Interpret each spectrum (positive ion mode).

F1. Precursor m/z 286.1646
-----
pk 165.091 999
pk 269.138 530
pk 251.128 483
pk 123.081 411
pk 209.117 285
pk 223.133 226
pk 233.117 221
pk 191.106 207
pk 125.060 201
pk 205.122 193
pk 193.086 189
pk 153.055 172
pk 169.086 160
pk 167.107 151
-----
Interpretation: C14H24NO5+; most likely C14H20O5 as [M+NH4]+. No structure assigned. Estimated probability 0.95. Elutes at 5.0 min.
Peaks: 125.060 = C7H9O2+; 153.055 = C8H9O3+; 165.091 = C10H13O2+; 167.107 = C10H15O2+; 169.086 = C9H13O3+; 191.106 = C12H15O2+ (loss of C2H9NO3); 193.086 = C11H13O3+ (loss of C3H11NO2); 205.122 = C13H17O2+ (loss of CH7NO3); 209.117 = C12H17O3+ (loss of C2H7NO2); 223.133 = C13H19O3+ (loss of CH5NO2); 233.117 = C14H17O3+ (loss of 2 H2O + NH3); 251.128 = C14H19O4+ (loss of H2O + NH3); 269.138 = C14H21O5+ (loss of NH3)

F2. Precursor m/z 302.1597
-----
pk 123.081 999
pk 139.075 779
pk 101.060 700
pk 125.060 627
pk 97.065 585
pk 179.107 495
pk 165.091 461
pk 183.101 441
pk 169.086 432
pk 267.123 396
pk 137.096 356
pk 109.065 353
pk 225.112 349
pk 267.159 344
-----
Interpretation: C14H24NO6+; most likely C14H20O6 as [M+NH4]+. No structure assigned. Estimated probability 0.99. Elutes at 5.1 min.
Peaks: 97.065 = C6H9O+; 101.060 = C5H9O2+; 109.065 = C7H9O+; 125.060 = C7H9O2+; 139.075 = C8H11O2+; 165.091 = C10H13O2+; 169.086 = C9H13O3+; 179.107 = C11H15O2+; 183.101 = C10H15O3+; 225.112 = C12H17O4+ (loss of C2H7NO2); 267.123 = C14H19O5+ (loss of H2O + NH3)

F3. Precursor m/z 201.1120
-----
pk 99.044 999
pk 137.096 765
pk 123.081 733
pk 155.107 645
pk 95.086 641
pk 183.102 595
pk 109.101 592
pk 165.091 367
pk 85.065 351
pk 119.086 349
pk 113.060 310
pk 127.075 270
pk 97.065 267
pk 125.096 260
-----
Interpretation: The ion is C10H17O4+. Estimated probability 1.00. Elutes at 5.1 min.
Peaks: 85.065 = C5H9O+; 95.086 = C7H11+; 97.065 = C6H9O+; 99.044 = C5H7O2+; 109.101 = C8H13+ (loss of C2H4O4); 113.060 = C6H9O2+ (loss of C4H8O2); 119.086 = C9H11+ (loss of CH6O4); 125.096 = C8H13O+ (loss of C2H4O3); 127.075 = C7H11O2+ (loss of C3H6O2); 155.107 = C9H15O2+ (loss of CH2O2); 165.091 = C10H13O2+ (loss of 2 H2O); 183.102 = C10H15O3+ (loss of H2O)

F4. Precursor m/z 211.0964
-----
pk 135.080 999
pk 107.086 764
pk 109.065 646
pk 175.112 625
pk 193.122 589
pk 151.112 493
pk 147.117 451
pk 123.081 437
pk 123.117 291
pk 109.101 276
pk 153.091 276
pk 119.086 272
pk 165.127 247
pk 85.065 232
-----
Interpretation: The ion is C11H15O4+. Estimated probability 1.00. Elutes at 5.1 min.
Peaks: 85.065 = C5H9O+; 107.086 = C8H11+; 109.065 = C7H9O+; 109.101 = C8H13+; 119.086 = C9H11+ (loss of C2H4O4); 123.117 = C9H15+ (loss of C2O4); 153.091 = C9H13O2+ (loss of C2H2O2)

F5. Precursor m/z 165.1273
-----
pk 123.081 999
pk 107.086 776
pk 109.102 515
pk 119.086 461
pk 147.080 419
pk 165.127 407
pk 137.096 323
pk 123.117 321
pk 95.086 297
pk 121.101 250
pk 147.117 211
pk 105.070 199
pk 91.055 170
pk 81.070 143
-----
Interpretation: The ion is C11H17O+. Estimated probability 1.00. Elutes at 5.1 min.
Peaks: 81.070 = C6H9+ (loss of C5H8O); 91.055 = C7H7+ (loss of C4H10O); 95.086 = C7H11+ (loss of C4H6O); 105.070 = C8H9+ (loss of C3H8O); 107.086 = C8H11+ (loss of C3H6O); 109.102 = C8H13+ (loss of C3H4O); 119.086 = C9H11+ (loss of C2H6O); 123.117 = C9H15+ (loss of C2H2O); 147.117 = C11H15+ (loss of H2O); 165.127 = C11H17O+ precursor

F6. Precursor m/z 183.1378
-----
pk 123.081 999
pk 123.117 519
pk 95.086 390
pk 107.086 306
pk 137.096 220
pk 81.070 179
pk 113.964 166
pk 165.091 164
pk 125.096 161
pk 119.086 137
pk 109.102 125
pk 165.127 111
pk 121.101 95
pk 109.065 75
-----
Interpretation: C11H19O2+; most likely C11H18O2 as [M+H]+. No structure assigned. Estimated probability 0.94. Elutes at 5.2 min.
Peaks: 81.070 = C6H9+; 95.086 = C7H11+ (loss of C4H8O2); 107.086 = C8H11+ (loss of C3H8O2); 109.065 = C7H9O+ (loss of C4H10O); 109.102 = C8H13+ (loss of C3H6O2); 119.086 = C9H11+ (loss of C2H8O2); 123.117 = C9H15+ (loss of C2H4O2); 125.096 = C8H13O+ (loss of C3H6O); 165.127 = C11H17O+ (loss of H2O)

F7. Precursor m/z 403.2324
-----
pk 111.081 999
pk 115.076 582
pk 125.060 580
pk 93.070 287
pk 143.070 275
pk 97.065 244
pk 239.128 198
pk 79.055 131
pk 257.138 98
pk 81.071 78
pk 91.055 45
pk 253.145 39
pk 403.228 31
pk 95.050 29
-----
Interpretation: C20H35O8+; most likely C20H34O8 as [M+H]+. No structure assigned. Estimated probability 0.74. Elutes at 5.2 min.
Peaks: 79.055 = C6H7+; 81.071 = C6H9+; 91.055 = C7H7+; 93.070 = C7H9+; 97.065 = C6H9O+; 111.081 = C7H11O+; 115.076 = C6H11O2+; 125.060 = C7H9O2+; 143.070 = C7H11O3+; 239.128 = C13H19O4+

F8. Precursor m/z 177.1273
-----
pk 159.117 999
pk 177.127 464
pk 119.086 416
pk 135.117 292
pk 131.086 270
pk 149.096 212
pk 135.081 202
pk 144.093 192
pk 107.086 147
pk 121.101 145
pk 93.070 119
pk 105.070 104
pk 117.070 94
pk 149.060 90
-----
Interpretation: The ion is C12H17O+. Estimated probability 1.00. Elutes at 5.2 min.
Peaks: 93.070 = C7H9+ (loss of C5H8O); 105.070 = C8H9+ (loss of C4H8O); 107.086 = C8H11+ (loss of C4H6O); 117.070 = C9H9+ (loss of C3H8O); 119.086 = C9H11+ (loss of C3H6O); 131.086 = C10H11+ (loss of C2H6O); 135.117 = C10H15+ (loss of C2H2O); 144.093 = C11H12+•; 149.096 = C10H13O+ (loss of C2H4); 159.117 = C12H15+ (loss of H2O); 177.127 = C12H17O+ precursor

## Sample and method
Acquired on: Q Exactive
Study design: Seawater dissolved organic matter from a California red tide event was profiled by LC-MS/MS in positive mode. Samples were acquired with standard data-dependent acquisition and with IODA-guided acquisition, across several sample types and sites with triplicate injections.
Run type: blank
Method: IODA acquisition, positive mode
Study: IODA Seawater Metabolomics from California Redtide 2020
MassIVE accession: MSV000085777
